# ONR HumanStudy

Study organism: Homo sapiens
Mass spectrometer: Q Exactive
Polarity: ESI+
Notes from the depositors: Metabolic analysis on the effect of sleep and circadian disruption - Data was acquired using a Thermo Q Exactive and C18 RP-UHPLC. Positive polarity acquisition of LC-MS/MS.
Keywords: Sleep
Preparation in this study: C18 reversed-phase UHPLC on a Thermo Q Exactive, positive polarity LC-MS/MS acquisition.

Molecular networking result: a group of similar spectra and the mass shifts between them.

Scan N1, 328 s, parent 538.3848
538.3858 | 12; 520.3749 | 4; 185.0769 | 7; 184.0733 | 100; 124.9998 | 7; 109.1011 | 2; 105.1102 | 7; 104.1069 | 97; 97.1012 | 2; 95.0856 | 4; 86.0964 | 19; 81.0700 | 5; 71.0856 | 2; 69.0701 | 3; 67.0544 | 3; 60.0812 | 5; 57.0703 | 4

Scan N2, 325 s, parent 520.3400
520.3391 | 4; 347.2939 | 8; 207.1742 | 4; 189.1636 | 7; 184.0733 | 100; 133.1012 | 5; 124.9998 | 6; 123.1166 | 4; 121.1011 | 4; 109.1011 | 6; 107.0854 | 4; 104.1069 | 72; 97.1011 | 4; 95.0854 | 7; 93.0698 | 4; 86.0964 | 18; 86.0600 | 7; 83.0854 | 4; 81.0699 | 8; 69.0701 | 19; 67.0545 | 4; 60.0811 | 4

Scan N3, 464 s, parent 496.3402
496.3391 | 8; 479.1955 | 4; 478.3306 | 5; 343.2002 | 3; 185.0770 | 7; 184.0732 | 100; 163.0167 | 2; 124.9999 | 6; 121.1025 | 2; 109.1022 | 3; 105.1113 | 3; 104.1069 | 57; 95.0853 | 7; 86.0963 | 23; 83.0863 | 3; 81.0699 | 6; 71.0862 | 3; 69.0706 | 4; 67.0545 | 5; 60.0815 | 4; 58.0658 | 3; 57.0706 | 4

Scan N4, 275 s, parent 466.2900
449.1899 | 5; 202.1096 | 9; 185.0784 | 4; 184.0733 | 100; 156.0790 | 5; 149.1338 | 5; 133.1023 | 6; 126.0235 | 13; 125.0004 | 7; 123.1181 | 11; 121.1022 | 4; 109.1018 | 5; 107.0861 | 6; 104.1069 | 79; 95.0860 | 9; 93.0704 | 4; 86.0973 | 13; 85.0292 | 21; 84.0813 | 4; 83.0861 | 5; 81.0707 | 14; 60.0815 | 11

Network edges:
N1 vs N3: delta m/z 42.0445, +C3H6
N1 vs N2: delta m/z 18.0447, +CH6
N1 vs N4: delta m/z 72.0948, +C5H12

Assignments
N1: Assigned ions: 184.0733 C5H15NO4P+, 124.9998 C2H6O4P+, 104.1069 C5H14NO+, 86.0964 C5H12N+, 81.0700 C6H9+, 60.0812 C3H10N+. lysophosphatidylcholine; LPC 19:0; C27H56NO7P; [M+H]+.
N3: Peaks explained: 184.0732 C5H15NO4P+, 104.1069 C5H14NO+, 95.0853 C7H11+, 86.0963 C5H12N+. Lipid: LPC 16:0 (C24H50NO7P, [M+H]+).
N2: Main product ions: 184.0733 C5H15NO4P+, 104.1069 C5H14NO+, 86.0964 C5H12N+, 69.0701 C5H9+. Level 3: LPC 18:2 | C26H50NO7P | [M+H]+.
N4: LPC 14:1, C22H44NO7P, [M+H]+; lysophosphatidylcholine by its class-specific fragments.
